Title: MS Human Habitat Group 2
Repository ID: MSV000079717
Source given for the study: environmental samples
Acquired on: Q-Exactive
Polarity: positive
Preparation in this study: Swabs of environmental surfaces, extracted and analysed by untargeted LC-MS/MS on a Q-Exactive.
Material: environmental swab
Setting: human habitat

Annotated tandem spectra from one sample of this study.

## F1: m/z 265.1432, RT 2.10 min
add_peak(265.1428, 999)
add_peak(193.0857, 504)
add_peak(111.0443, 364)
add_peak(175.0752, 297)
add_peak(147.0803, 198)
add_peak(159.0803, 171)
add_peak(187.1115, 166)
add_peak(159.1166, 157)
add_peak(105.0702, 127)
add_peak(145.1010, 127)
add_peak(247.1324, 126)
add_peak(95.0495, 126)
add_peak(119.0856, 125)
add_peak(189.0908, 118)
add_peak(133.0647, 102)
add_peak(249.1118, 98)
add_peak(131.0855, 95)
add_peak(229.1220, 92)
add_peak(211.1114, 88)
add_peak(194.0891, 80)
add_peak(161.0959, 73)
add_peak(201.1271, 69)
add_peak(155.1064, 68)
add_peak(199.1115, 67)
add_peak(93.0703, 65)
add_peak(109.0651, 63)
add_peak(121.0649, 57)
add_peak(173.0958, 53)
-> Ion formula C15H21O4+; adduct and structure open.
Peak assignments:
265.1428: C15H21O4+ (precursor)
249.1118: C14H17O4+ loss of CH4
247.1324: C15H19O3+ loss of H2O
229.1220: C15H17O2+ loss of 2 H2O
211.1114: C15H15O+ loss of 3 H2O
201.1271: C14H17O+ loss of CH2O2 + H2O
199.1115: C14H15O+ loss of CH6O3
193.0857: C11H13O3+ loss of C4H8O
189.0908: C12H13O2+ loss of C3H8O2
187.1115: C13H15O+ loss of C2H6O3
175.0752: C11H11O2+ loss of C4H10O2
173.0958: C12H13O+ loss of C3H8O3
161.0959: C11H13O+ loss of C4H8O3
159.1166: C12H15+ loss of C3H6O4
159.0803: C11H11O+ loss of C4H10O3
155.1064: C9H15O2+ loss of C6H6O2
147.0803: C10H11O+ loss of C5H10O3
145.1010: C11H13+ loss of C4H8O4
133.0647: C9H9O+ loss of C6H12O3
131.0855: C10H11+ loss of C5H10O4
121.0649: C8H9O+ loss of C7H12O3
119.0856: C9H11+ loss of C6H10O4
111.0443: C6H7O2+ loss of C9H14O2
109.0651: C7H9O+ loss of C8H12O3
105.0702: C8H9+ loss of C7H12O4
95.0495: C6H7O+ loss of C9H14O3
93.0703: C7H9+ loss of C8H12O4

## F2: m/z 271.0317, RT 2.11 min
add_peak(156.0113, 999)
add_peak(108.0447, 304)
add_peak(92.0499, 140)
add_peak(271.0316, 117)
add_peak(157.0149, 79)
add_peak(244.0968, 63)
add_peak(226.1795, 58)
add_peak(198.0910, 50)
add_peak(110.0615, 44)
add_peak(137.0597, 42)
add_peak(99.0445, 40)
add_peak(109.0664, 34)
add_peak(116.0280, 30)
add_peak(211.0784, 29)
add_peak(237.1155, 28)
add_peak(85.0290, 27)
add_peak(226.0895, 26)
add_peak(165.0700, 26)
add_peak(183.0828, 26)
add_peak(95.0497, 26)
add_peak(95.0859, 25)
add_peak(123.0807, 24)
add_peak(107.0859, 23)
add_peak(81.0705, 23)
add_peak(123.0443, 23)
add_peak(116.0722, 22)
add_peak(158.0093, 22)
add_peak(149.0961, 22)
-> Level 3: C9H10N4O2S2 | [M+H]+ | sulfamethizole or isomer | Cc1nnc(NS(=O)(=O)c2ccc(N)cc2)s1.
Peak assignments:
271.0316: C9H11N4O2S2+ (precursor)
158.0093: C6H8NS2+ loss of C3H3N3O2
156.0113: C6H6NO2S+ loss of C3H5N3S
116.0280: C3H6N3S+ loss of C6H5NO2S
108.0447: C6H6NO+ loss of C3H5N3OS2
92.0499: C6H6N+ loss of C3H5N3O2S2

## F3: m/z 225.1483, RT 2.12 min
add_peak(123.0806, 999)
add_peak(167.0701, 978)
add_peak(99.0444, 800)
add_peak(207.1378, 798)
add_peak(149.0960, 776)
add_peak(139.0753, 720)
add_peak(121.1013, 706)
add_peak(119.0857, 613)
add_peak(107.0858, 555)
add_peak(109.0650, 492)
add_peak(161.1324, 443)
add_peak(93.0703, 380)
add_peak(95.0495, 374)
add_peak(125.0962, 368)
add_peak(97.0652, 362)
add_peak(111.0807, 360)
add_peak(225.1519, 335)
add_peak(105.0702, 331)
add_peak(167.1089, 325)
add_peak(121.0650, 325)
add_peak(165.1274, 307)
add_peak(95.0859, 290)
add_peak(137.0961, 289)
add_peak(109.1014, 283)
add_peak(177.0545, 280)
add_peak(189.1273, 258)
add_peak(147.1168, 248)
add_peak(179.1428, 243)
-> Ion C13H21O3+, likely [M+H]+ of C13H20O3; structure open.
Peak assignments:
207.1378: C13H19O2+ loss of H2O
189.1273: C13H17O+ loss of 2 H2O
179.1428: C12H19O+ loss of CH2O2
167.0701: C9H11O3+ loss of C4H10
165.1274: C11H17O+ loss of C2H4O2
161.1324: C12H17+ loss of CH2O2 + H2O
149.0960: C10H13O+ loss of C3H8O2
147.1168: C11H15+ loss of C2H6O3
139.0753: C8H11O2+ loss of C5H10O
137.0961: C9H13O+ loss of C4H8O2
121.1013: C9H13+ loss of C4H8O3
121.0650: C8H9O+ loss of C5H12O2
119.0857: C9H11+ loss of C4H10O3
111.0807: C7H11O+ loss of C6H10O2
109.1014: C8H13+ loss of C5H8O3
109.0650: C7H9O+ loss of C6H12O2
107.0858: C8H11+ loss of C5H10O3
105.0702: C8H9+ loss of C5H12O3
99.0444: C5H7O2+ loss of C8H14O
97.0652: C6H9O+ loss of C7H12O2
95.0859: C7H11+ loss of C6H10O3
95.0495: C6H7O+ loss of C7H14O2
93.0703: C7H9+ loss of C6H12O3

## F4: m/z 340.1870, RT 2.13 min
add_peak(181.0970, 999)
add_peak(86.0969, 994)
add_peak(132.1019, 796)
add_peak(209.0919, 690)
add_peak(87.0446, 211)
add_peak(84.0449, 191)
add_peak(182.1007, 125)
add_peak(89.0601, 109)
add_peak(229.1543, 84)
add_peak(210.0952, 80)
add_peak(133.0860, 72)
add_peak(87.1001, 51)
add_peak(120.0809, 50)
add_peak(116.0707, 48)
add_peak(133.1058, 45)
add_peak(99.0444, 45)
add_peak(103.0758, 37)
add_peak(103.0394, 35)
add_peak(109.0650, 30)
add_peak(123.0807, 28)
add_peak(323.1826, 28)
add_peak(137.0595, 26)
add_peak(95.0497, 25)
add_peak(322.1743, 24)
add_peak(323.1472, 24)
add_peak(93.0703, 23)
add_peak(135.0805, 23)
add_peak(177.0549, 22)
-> Ion C16H26N3O5+, likely [M+H]+ of C16H25N3O5; structure open.
Peak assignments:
229.1543: C11H21N2O3+ loss of C5H5NO2
209.0919: C10H13N2O3+ loss of C6H13NO2
181.0970: C9H13N2O2+ loss of C7H13NO3
133.0860: C6H13O3+
132.1019: C6H14NO2+
120.0809: C8H10N+
116.0707: C5H10NO2+
99.0444: C5H7O2+
89.0601: C4H9O2+
87.0446: C4H7O2+
86.0969: C5H12N+
84.0449: C4H6NO+
Chance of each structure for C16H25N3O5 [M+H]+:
CC(C)CC(NC(=O)C1CCCN1C(=O)C1CCC(=O)N1)C(=O)O (in silico): 0.08
CCC(C)C(NC(=O)C1CCCN1C(=O)C1CCC(=O)N1)C(=O)O (in silico): 0.06
something else: 0.86

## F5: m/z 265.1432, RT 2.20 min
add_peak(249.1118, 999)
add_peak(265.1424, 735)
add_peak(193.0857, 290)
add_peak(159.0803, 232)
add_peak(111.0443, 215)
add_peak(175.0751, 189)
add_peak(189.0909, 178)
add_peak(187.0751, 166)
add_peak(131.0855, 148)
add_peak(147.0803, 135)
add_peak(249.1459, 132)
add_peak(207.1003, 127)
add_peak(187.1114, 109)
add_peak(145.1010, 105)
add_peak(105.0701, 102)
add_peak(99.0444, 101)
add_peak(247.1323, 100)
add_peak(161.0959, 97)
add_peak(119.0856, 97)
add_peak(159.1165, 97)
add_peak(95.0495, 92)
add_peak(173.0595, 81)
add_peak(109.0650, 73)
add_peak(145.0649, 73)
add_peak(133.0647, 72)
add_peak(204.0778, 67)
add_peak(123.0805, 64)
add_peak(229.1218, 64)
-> Ion formula C15H21O4+; adduct and structure open.
Peak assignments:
265.1424: C15H21O4+ (precursor)
249.1118: C14H17O4+ loss of CH4
247.1323: C15H19O3+ loss of H2O
229.1218: C15H17O2+ loss of 2 H2O
193.0857: C11H13O3+ loss of C4H8O
189.0909: C12H13O2+ loss of C3H8O2
187.1114: C13H15O+ loss of C2H6O3
187.0751: C12H11O2+ loss of C3H10O2
175.0751: C11H11O2+ loss of C4H10O2
161.0959: C11H13O+ loss of C4H8O3
159.1165: C12H15+ loss of C3H6O4
159.0803: C11H11O+ loss of C4H10O3
147.0803: C10H11O+ loss of C5H10O3
145.1010: C11H13+ loss of C4H8O4
145.0649: C10H9O+ loss of C5H12O3
133.0647: C9H9O+ loss of C6H12O3
131.0855: C10H11+ loss of C5H10O4
119.0856: C9H11+ loss of C6H10O4
111.0443: C6H7O2+ loss of C9H14O2
109.0650: C7H9O+ loss of C8H12O3
105.0701: C8H9+ loss of C7H12O4
99.0444: C5H7O2+ loss of C10H14O2
95.0495: C6H7O+ loss of C9H14O3

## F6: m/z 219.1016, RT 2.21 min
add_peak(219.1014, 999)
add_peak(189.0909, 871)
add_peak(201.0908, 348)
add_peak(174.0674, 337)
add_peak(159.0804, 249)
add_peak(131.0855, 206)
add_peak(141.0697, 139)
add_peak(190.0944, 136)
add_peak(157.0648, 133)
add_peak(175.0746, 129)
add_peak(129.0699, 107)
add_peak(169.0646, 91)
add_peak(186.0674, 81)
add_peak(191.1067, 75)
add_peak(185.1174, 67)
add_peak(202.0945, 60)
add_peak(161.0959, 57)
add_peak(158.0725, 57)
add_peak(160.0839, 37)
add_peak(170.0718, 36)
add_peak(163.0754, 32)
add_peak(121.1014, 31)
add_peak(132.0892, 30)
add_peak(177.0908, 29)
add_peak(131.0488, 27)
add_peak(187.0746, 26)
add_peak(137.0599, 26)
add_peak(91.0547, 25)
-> Ion formula C13H15O3+; adduct and structure open.
Peak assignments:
219.1014: C13H15O3+ (precursor)
201.0908: C13H13O2+ loss of H2O
191.1067: C12H15O2+ loss of CO
189.0909: C12H13O2+ loss of CH2O
175.0746: C11H11O2+ loss of C2H4O
174.0674: C11H10O2+•
169.0646: C12H9O+ loss of CH6O2
161.0959: C11H13O+ loss of C2H2O2
159.0804: C11H11O+ loss of C2H4O2
157.0648: C11H9O+ loss of C2H6O2
141.0697: C11H9+ loss of C2H6O3
131.0855: C10H11+ loss of C3H4O3
129.0699: C10H9+ loss of C3H6O3

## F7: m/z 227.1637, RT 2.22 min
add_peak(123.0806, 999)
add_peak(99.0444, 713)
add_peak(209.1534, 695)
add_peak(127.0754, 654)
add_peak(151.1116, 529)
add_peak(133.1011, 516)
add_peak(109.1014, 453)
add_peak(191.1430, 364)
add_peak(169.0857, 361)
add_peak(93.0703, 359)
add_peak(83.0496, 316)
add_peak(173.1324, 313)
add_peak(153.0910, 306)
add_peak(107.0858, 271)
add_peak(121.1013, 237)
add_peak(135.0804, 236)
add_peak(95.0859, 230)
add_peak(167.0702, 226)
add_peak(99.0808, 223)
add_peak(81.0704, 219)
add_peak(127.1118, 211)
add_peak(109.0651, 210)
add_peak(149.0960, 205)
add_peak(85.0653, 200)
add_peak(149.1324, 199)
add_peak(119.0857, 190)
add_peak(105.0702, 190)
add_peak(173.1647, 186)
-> Ion C13H23O3+, likely [M+H]+ of C13H22O3; structure open.
Peak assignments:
209.1534: C13H21O2+ loss of H2O
191.1430: C13H19O+ loss of 2 H2O
173.1324: C13H17+ loss of 3 H2O
169.0857: C9H13O3+ loss of C4H10
153.0910: C9H13O2+ loss of C4H10O
151.1116: C10H15O+ loss of C3H8O2
149.1324: C11H17+ loss of C2H6O3
149.0960: C10H13O+ loss of C3H10O2
133.1011: C10H13+ loss of C3H10O3
127.1118: C8H15O+ loss of C5H8O2
127.0754: C7H11O2+ loss of C6H12O
121.1013: C9H13+ loss of C4H10O3
119.0857: C9H11+ loss of C4H12O3
109.1014: C8H13+ loss of C5H10O3
109.0651: C7H9O+ loss of C6H14O2
107.0858: C8H11+ loss of C5H12O3
105.0702: C8H9+ loss of C5H14O3
99.0808: C6H11O+ loss of C7H12O2
99.0444: C5H7O2+ loss of C8H16O
95.0859: C7H11+ loss of C6H12O3
93.0703: C7H9+ loss of C6H14O3
85.0653: C5H9O+ loss of C8H14O2
83.0496: C5H7O+ loss of C8H16O2
81.0704: C6H9+ loss of C7H14O3

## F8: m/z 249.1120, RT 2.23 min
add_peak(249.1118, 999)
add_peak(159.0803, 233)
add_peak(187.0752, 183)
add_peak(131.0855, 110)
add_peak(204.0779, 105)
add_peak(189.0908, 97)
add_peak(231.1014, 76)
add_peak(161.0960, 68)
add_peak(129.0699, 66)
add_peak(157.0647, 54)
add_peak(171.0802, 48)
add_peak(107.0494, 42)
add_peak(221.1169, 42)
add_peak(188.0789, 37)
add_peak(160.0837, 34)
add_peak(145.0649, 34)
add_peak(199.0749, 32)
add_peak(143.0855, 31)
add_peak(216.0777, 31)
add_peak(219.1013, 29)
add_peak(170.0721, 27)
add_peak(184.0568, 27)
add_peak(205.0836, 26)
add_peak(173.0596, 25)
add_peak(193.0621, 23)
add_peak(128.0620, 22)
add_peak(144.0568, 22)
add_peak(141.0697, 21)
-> Ion formula C14H17O4+; adduct and structure open.
Peak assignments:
249.1118: C14H17O4+ (precursor)
231.1014: C14H15O3+ loss of H2O
221.1169: C13H17O3+ loss of CO
219.1013: C13H15O3+ loss of CH2O
216.0777: C13H12O3+•
204.0779: C12H12O3+•
199.0749: C13H11O2+ loss of CH6O2
189.0908: C12H13O2+ loss of C2H4O2
187.0752: C12H11O2+ loss of C2H6O2
173.0596: C11H9O2+ loss of C3H8O2
171.0802: C12H11O+ loss of C2H6O3
170.0721: C12H10O+•
161.0960: C11H13O+ loss of C3H4O3
159.0803: C11H11O+ loss of C3H6O3
157.0647: C11H9O+ loss of C3H8O3
145.0649: C10H9O+ loss of C4H8O3
143.0855: C11H11+ loss of C3H6O4
141.0697: C11H9+ loss of C3H8O4
131.0855: C10H11+ loss of C4H6O4
129.0699: C10H9+ loss of C4H8O4
107.0494: C7H7O+ loss of C7H10O3

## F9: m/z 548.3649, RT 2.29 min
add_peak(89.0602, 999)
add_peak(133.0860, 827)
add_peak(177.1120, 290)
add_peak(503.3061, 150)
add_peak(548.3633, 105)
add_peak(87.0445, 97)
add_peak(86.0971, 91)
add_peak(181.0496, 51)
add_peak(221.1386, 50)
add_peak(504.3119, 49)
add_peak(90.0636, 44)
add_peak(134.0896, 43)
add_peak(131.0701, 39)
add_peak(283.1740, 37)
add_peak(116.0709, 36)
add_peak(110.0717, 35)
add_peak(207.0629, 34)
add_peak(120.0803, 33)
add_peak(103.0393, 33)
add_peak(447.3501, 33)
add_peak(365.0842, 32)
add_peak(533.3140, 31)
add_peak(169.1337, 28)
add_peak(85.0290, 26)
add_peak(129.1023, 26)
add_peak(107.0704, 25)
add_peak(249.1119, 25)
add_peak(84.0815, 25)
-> Ion C24H54NO12+, likely [M+NH4]+ of C24H50O12; structure open. Likely class: Organooxygen compounds.
Peak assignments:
548.3633: C24H54NO12+ (precursor)
503.3061: C22H47O12+ loss of C2H7N
221.1386: C10H21O5+
181.0496: C9H9O4+
177.1120: C8H17O4+
133.0860: C6H13O3+
89.0602: C4H9O2+
87.0445: C4H7O2+
Chance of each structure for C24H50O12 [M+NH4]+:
CCOCCOCCOCCOCCOCCOCCOCCOCCOCCOCCOCCO (in silico): 0.13
something else: 0.87

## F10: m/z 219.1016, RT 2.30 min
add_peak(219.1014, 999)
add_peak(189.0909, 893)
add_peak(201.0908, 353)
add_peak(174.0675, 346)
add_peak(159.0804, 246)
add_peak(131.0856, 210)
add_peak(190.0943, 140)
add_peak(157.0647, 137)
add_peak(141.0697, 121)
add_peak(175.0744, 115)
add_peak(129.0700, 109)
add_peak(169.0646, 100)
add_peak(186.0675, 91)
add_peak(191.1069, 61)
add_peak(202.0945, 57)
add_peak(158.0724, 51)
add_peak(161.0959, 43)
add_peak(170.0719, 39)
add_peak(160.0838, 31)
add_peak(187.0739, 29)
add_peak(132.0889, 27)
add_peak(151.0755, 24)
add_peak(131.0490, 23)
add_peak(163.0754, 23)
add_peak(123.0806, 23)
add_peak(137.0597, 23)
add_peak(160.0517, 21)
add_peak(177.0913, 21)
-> Ion formula C13H15O3+; adduct and structure open.
Peak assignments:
219.1014: C13H15O3+ (precursor)
201.0908: C13H13O2+ loss of H2O
191.1069: C12H15O2+ loss of CO
189.0909: C12H13O2+ loss of CH2O
186.0675: C12H10O2+•
174.0675: C11H10O2+•
169.0646: C12H9O+ loss of CH6O2
161.0959: C11H13O+ loss of C2H2O2
159.0804: C11H11O+ loss of C2H4O2
157.0647: C11H9O+ loss of C2H6O2
141.0697: C11H9+ loss of C2H6O3
131.0856: C10H11+ loss of C3H4O3
129.0700: C10H9+ loss of C3H6O3

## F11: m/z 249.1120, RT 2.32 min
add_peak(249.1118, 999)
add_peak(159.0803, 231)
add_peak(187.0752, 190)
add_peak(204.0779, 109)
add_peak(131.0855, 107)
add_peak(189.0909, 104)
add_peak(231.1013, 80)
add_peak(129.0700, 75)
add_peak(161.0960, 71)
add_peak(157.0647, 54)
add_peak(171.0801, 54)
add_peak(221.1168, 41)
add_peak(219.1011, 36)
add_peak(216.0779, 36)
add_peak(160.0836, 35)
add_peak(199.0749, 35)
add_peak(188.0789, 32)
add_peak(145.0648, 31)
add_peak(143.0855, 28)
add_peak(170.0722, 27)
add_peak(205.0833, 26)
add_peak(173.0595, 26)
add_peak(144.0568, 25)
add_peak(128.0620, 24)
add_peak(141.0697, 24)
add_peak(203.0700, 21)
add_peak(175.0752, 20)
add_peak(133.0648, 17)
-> Ion formula C14H17O4+; adduct and structure open.
Peak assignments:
249.1118: C14H17O4+ (precursor)
231.1013: C14H15O3+ loss of H2O
221.1168: C13H17O3+ loss of CO
219.1011: C13H15O3+ loss of CH2O
216.0779: C13H12O3+•
204.0779: C12H12O3+•
203.0700: C12H11O3+ loss of C2H6O
199.0749: C13H11O2+ loss of CH6O2
189.0909: C12H13O2+ loss of C2H4O2
187.0752: C12H11O2+ loss of C2H6O2
175.0752: C11H11O2+ loss of C3H6O2
173.0595: C11H9O2+ loss of C3H8O2
171.0801: C12H11O+ loss of C2H6O3
170.0722: C12H10O+•
161.0960: C11H13O+ loss of C3H4O3
159.0803: C11H11O+ loss of C3H6O3
157.0647: C11H9O+ loss of C3H8O3
145.0648: C10H9O+ loss of C4H8O3
144.0568: C10H8O+•
143.0855: C11H11+ loss of C3H6O4
141.0697: C11H9+ loss of C3H8O4
133.0648: C9H9O+ loss of C5H8O3
131.0855: C10H11+ loss of C4H6O4
129.0700: C10H9+ loss of C4H8O4
128.0620: C10H8+•

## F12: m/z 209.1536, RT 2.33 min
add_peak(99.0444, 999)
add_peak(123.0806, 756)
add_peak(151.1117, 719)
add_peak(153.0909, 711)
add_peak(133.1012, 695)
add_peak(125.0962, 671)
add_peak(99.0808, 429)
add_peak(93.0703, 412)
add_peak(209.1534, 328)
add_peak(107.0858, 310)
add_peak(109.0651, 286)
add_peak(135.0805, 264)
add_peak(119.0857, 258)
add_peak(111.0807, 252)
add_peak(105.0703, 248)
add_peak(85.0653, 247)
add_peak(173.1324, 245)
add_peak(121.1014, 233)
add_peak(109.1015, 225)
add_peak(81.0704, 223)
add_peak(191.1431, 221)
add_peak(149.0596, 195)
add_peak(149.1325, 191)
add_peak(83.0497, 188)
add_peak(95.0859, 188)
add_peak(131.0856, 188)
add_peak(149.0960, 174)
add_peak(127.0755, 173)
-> Precursor ion composition C13H21O2+; no structure assigned.
Peak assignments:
209.1534: C13H21O2+ (precursor)
191.1431: C13H19O+ loss of H2O
173.1324: C13H17+ loss of 2 H2O
153.0909: C9H13O2+ loss of C4H8
151.1117: C10H15O+ loss of C3H6O
149.1325: C11H17+ loss of C2H4O2
149.0960: C10H13O+ loss of C3H8O
135.0805: C9H11O+ loss of C4H10O
133.1012: C10H13+ loss of C3H8O2
131.0856: C10H11+ loss of C3H10O2
127.0755: C7H11O2+ loss of C6H10
121.1014: C9H13+ loss of C4H8O2
119.0857: C9H11+ loss of C4H10O2
111.0807: C7H11O+ loss of C6H10O
109.1015: C8H13+ loss of C5H8O2
109.0651: C7H9O+ loss of C6H12O
107.0858: C8H11+ loss of C5H10O2
105.0703: C8H9+ loss of C5H12O2
99.0808: C6H11O+ loss of C7H10O
99.0444: C5H7O2+ loss of C8H14
95.0859: C7H11+ loss of C6H10O2
93.0703: C7H9+ loss of C6H12O2
85.0653: C5H9O+ loss of C8H12O
83.0497: C5H7O+ loss of C8H14O
81.0704: C6H9+ loss of C7H12O2

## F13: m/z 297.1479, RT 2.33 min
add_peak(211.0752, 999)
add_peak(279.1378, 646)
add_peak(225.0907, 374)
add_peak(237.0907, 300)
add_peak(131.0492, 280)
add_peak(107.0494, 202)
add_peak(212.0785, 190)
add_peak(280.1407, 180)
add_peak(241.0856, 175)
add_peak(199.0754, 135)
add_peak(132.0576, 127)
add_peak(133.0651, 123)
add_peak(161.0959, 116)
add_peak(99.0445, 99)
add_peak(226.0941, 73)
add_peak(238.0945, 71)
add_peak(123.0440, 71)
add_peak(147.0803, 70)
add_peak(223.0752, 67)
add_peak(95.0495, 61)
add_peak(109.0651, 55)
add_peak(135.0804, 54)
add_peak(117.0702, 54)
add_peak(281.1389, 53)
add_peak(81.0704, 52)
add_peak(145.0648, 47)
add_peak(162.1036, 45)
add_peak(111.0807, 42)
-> Ion formula C19H21O3+; adduct and structure open.
Peak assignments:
279.1378: C19H19O2+ loss of H2O
241.0856: C15H13O3+ loss of C4H8
237.0907: C16H13O2+ loss of C3H8O
225.0907: C15H13O2+ loss of C4H8O
223.0752: C15H11O2+ loss of C4H10O
211.0752: C14H11O2+ loss of C5H10O
199.0754: C13H11O2+ loss of C6H10O
161.0959: C11H13O+ loss of C8H8O2
147.0803: C10H11O+ loss of C9H10O2
145.0648: C10H9O+ loss of C9H12O2
135.0804: C9H11O+ loss of C10H10O2
133.0651: C9H9O+ loss of C10H12O2
132.0576: C9H8O+•
131.0492: C9H7O+ loss of C10H14O2
123.0440: C7H7O2+ loss of C12H14O
117.0702: C9H9+ loss of C10H12O3
111.0807: C7H11O+ loss of C12H10O2
109.0651: C7H9O+ loss of C12H12O2
107.0494: C7H7O+ loss of C12H14O2
99.0445: C5H7O2+ loss of C14H14O
95.0495: C6H7O+
81.0704: C6H9+

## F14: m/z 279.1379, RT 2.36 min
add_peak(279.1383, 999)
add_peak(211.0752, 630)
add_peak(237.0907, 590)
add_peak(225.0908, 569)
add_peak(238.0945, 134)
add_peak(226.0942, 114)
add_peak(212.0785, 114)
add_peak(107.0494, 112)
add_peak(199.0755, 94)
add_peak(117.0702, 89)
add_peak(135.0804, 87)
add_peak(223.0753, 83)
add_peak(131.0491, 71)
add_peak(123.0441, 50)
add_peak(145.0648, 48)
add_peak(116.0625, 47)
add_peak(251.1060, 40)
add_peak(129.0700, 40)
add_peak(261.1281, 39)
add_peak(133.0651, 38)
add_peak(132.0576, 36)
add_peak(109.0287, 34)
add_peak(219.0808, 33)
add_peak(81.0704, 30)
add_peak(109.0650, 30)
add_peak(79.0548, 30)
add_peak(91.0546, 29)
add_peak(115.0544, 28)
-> Ion formula C19H19O2+; adduct and structure open.
Peak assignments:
279.1383: C19H19O2+ (precursor)
261.1281: C19H17O+ loss of H2O
251.1060: C17H15O2+ loss of C2H4
237.0907: C16H13O2+ loss of C3H6
225.0908: C15H13O2+ loss of C4H6
223.0753: C15H11O2+ loss of C4H8
219.0808: C16H11O+ loss of C3H8O
211.0752: C14H11O2+ loss of C5H8
199.0755: C13H11O2+ loss of C6H8
145.0648: C10H9O+ loss of C9H10O
135.0804: C9H11O+ loss of C10H8O
133.0651: C9H9O+ loss of C10H10O
131.0491: C9H7O+ loss of C10H12O
129.0700: C10H9+ loss of C9H10O2
123.0441: C7H7O2+ loss of C12H12
117.0702: C9H9+ loss of C10H10O2
115.0544: C9H7+ loss of C10H12O2
109.0650: C7H9O+ loss of C12H10O
109.0287: C6H5O2+ loss of C13H14
107.0494: C7H7O+ loss of C12H12O
91.0546: C7H7+ loss of C12H12O2
81.0704: C6H9+ loss of C13H10O2
79.0548: C6H7+

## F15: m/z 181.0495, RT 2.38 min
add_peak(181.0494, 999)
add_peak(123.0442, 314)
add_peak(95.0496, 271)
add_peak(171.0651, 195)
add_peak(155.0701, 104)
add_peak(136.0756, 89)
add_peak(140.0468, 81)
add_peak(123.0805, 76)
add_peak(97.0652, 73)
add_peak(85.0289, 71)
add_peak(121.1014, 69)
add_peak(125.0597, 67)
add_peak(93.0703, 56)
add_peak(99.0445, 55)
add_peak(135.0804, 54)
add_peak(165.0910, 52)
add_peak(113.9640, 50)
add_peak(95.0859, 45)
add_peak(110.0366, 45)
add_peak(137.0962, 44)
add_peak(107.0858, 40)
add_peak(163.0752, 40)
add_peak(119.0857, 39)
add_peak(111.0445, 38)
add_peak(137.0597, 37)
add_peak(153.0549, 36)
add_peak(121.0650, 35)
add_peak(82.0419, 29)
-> Ion formula C9H9O4+; adduct and structure open. Possibly formed in the source.
Peak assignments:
181.0494: C9H9O4+ (precursor)
153.0549: C8H9O3+ loss of CO
140.0468: C7H8O3+•
137.0597: C8H9O2+ loss of CO2
125.0597: C7H9O2+ loss of C2O2
123.0442: C7H7O2+ loss of C2H2O2
111.0445: C6H7O2+ loss of C3H2O2
110.0366: C6H6O2+•
99.0445: C5H7O2+ loss of C4H2O2
97.0652: C6H9O+ loss of C3O3
95.0496: C6H7O+ loss of C3H2O3
93.0703: C7H9+ loss of C2O4
85.0289: C4H5O2+ loss of C5H4O2

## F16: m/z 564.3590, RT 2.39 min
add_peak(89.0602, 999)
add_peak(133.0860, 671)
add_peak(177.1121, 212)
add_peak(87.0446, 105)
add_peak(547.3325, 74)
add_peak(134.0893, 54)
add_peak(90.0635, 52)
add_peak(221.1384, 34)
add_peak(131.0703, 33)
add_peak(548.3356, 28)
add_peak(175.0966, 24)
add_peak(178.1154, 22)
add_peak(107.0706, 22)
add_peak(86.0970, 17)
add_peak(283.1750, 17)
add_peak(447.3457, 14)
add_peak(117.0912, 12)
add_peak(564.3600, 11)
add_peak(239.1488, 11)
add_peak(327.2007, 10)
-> Putatively dodecaethylene glycol (C24H50O13, [M+NH4]+): OCCOCCOCCOCCOCCOCCOCCOCCOCCOCCOCCOCCO.
Peak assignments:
564.3600: C24H54NO13+ (precursor)
547.3325: C24H51O13+ loss of NH3
221.1384: C10H21O5+
177.1121: C8H17O4+
175.0966: C8H15O4+
133.0860: C6H13O3+
131.0703: C6H11O3+
117.0912: C6H13O2+
89.0602: C4H9O2+
87.0446: C4H7O2+

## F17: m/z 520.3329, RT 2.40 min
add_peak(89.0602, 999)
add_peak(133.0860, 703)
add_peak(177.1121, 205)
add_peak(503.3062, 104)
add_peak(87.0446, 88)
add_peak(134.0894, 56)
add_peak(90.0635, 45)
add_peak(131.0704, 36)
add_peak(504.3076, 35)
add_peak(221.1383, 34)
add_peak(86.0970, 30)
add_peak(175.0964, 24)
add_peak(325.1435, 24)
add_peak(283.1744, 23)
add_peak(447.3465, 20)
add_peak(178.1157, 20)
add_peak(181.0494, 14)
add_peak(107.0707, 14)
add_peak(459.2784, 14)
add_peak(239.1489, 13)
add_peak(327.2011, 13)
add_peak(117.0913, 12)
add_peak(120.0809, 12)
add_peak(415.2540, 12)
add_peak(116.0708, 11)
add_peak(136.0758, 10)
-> undecaethylene glycol, C22H46O12, [M+NH4]+, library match (level 2). SMILES OCCOCCOCCOCCOCCOCCOCCOCCOCCOCCOCCO.
Peak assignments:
503.3062: C22H47O12+ loss of NH3
221.1383: C10H21O5+
177.1121: C8H17O4+
175.0964: C8H15O4+
133.0860: C6H13O3+
131.0704: C6H11O3+
89.0602: C4H9O2+
87.0446: C4H7O2+

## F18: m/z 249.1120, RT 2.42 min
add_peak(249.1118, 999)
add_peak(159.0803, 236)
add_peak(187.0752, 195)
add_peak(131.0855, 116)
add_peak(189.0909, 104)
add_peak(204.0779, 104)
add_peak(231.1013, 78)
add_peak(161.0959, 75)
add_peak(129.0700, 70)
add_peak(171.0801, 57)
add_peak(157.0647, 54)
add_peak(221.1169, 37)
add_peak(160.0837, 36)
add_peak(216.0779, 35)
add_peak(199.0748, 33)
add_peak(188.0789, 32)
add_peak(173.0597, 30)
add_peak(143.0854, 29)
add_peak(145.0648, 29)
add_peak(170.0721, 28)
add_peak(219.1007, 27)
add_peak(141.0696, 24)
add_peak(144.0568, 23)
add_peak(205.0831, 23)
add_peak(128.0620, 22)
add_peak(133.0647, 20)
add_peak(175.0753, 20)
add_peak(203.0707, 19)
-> Ion formula C14H17O4+; adduct and structure open.
Peak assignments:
249.1118: C14H17O4+ (precursor)
231.1013: C14H15O3+ loss of H2O
221.1169: C13H17O3+ loss of CO
219.1007: C13H15O3+ loss of CH2O
216.0779: C13H12O3+•
204.0779: C12H12O3+•
203.0707: C12H11O3+ loss of C2H6O
199.0748: C13H11O2+ loss of CH6O2
189.0909: C12H13O2+ loss of C2H4O2
187.0752: C12H11O2+ loss of C2H6O2
175.0753: C11H11O2+ loss of C3H6O2
173.0597: C11H9O2+ loss of C3H8O2
171.0801: C12H11O+ loss of C2H6O3
170.0721: C12H10O+•
161.0959: C11H13O+ loss of C3H4O3
159.0803: C11H11O+ loss of C3H6O3
157.0647: C11H9O+ loss of C3H8O3
145.0648: C10H9O+ loss of C4H8O3
143.0854: C11H11+ loss of C3H6O4
141.0696: C11H9+ loss of C3H8O4
133.0647: C9H9O+ loss of C5H8O3
131.0855: C10H11+ loss of C4H6O4
129.0700: C10H9+ loss of C4H8O4

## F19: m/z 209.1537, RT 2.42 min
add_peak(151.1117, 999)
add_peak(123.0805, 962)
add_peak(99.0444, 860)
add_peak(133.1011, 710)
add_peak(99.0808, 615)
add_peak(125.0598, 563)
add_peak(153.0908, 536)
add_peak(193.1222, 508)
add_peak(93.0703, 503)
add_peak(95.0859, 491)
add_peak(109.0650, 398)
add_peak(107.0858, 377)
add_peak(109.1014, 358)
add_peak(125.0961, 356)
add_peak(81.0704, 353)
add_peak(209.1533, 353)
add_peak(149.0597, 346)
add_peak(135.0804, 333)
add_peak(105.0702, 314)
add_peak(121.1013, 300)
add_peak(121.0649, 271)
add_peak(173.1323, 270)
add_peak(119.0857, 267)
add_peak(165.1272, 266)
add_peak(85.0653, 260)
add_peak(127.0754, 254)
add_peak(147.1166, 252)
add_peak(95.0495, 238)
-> Ion formula C13H21O2+; adduct and structure open.
Peak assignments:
209.1533: C13H21O2+ (precursor)
193.1222: C12H17O2+ loss of CH4
173.1323: C13H17+ loss of 2 H2O
165.1272: C11H17O+ loss of C2H4O
153.0908: C9H13O2+ loss of C4H8
151.1117: C10H15O+ loss of C3H6O
147.1166: C11H15+ loss of C2H6O2
135.0804: C9H11O+ loss of C4H10O
133.1011: C10H13+ loss of C3H8O2
127.0754: C7H11O2+ loss of C6H10
125.0598: C7H9O2+ loss of C6H12
121.1013: C9H13+ loss of C4H8O2
121.0649: C8H9O+ loss of C5H12O
119.0857: C9H11+ loss of C4H10O2
109.1014: C8H13+ loss of C5H8O2
109.0650: C7H9O+ loss of C6H12O
107.0858: C8H11+ loss of C5H10O2
105.0702: C8H9+ loss of C5H12O2
99.0808: C6H11O+ loss of C7H10O
99.0444: C5H7O2+ loss of C8H14
95.0859: C7H11+ loss of C6H10O2
95.0495: C6H7O+ loss of C7H14O
93.0703: C7H9+ loss of C6H12O2
85.0653: C5H9O+ loss of C8H12O
81.0704: C6H9+ loss of C7H12O2

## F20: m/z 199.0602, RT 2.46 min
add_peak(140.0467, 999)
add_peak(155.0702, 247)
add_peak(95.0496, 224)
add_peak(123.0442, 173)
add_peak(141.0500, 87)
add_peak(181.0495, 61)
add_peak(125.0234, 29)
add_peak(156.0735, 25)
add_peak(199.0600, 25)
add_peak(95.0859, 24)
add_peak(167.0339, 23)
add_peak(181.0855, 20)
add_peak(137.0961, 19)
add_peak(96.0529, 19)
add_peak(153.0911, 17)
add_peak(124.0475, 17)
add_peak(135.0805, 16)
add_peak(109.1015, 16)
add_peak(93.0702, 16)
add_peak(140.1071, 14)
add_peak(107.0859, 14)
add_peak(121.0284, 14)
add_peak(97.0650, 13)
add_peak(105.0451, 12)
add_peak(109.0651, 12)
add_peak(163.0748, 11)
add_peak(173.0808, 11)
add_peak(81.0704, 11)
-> C9H10O5, seen as [M+H]+. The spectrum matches Syringic acid, COc1cc(C(=O)O)cc(OC)c1O (MSI level 2). Isomers are not excluded.
Peak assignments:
199.0600: C9H11O5+ (precursor)
181.0495: C9H9O4+ loss of H2O
167.0339: C8H7O4+ loss of CH4O
155.0702: C8H11O3+ loss of CO2
140.0467: C7H8O3+•
125.0234: C6H5O3+ loss of C3H6O2
123.0442: C7H7O2+ loss of C2H4O3
121.0284: C7H5O2+ loss of C2H6O3
97.0650: C6H9O+ loss of C3H2O4
95.0496: C6H7O+ loss of C3H4O4

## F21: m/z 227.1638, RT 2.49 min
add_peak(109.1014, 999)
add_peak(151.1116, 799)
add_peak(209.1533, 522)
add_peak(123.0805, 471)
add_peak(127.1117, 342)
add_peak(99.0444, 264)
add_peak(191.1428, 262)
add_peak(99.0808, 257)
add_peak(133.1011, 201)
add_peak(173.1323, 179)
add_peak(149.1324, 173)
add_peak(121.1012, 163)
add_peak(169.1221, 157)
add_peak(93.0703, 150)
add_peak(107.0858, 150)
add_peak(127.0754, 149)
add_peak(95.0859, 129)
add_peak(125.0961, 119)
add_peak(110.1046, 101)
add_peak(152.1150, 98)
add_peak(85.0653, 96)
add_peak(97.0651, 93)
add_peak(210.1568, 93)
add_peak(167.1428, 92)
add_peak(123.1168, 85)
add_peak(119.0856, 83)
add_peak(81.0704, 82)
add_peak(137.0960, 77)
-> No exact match. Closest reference: 7-methylidene-10-oxo-4-propan-2-ylundec-5-enoic acid, C=C(C=CC(CCC(=O)O)C(C)C)CCC(C)=O ([M+H]+ 253.1798), shifted by -26.0157 (-C2H2). Formula C13H22O3, [M+H]+. The scaffold is a hypothesis.
Peak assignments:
209.1533: C13H21O2+ loss of H2O
191.1428: C13H19O+ loss of 2 H2O
173.1323: C13H17+ loss of 3 H2O
169.1221: C10H17O2+ loss of C3H6O
167.1428: C11H19O+ loss of C2H4O2
151.1116: C10H15O+ loss of C3H8O2
149.1324: C11H17+ loss of C2H6O3
137.0960: C9H13O+ loss of C4H10O2
133.1011: C10H13+ loss of C3H10O3
127.1117: C8H15O+ loss of C5H8O2
127.0754: C7H11O2+ loss of C6H12O
123.1168: C9H15+ loss of C4H8O3
121.1012: C9H13+ loss of C4H10O3
119.0856: C9H11+ loss of C4H12O3
109.1014: C8H13+ loss of C5H10O3
107.0858: C8H11+ loss of C5H12O3
99.0444: C5H7O2+ loss of C8H16O
97.0651: C6H9O+ loss of C7H14O2
95.0859: C7H11+ loss of C6H12O3
93.0703: C7H9+ loss of C6H14O3
85.0653: C5H9O+ loss of C8H14O2
81.0704: C6H9+ loss of C7H14O3

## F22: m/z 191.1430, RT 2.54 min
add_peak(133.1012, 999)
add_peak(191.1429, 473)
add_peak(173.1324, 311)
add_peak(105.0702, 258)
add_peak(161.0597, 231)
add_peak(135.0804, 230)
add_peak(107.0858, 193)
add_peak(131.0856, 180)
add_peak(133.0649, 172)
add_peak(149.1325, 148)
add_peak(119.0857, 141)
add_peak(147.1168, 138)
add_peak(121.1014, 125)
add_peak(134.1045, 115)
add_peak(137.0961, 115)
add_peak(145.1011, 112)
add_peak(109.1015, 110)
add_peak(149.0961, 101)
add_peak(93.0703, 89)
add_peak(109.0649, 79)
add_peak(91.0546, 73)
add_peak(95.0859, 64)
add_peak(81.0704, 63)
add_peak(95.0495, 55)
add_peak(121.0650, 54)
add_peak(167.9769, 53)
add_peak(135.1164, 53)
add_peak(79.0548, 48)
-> Ion formula C13H19O+; adduct and structure open.
Peak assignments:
191.1429: C13H19O+ (precursor)
173.1324: C13H17+ loss of H2O
149.1325: C11H17+ loss of C2H2O
149.0961: C10H13O+ loss of C3H6
147.1168: C11H15+ loss of C2H4O
145.1011: C11H13+ loss of C2H6O
137.0961: C9H13O+ loss of C4H6
135.1164: C10H15+ loss of C3H4O
135.0804: C9H11O+ loss of C4H8
133.1012: C10H13+ loss of C3H6O
133.0649: C9H9O+ loss of C4H10
131.0856: C10H11+ loss of C3H8O
121.1014: C9H13+ loss of C4H6O
121.0650: C8H9O+ loss of C5H10
119.0857: C9H11+ loss of C4H8O
109.1015: C8H13+ loss of C5H6O
109.0649: C7H9O+ loss of C6H10
107.0858: C8H11+ loss of C5H8O
105.0702: C8H9+ loss of C5H10O
95.0859: C7H11+ loss of C6H8O
95.0495: C6H7O+ loss of C7H12
93.0703: C7H9+ loss of C6H10O
91.0546: C7H7+ loss of C6H12O
81.0704: C6H9+ loss of C7H10O
79.0548: C6H7+ loss of C7H12O
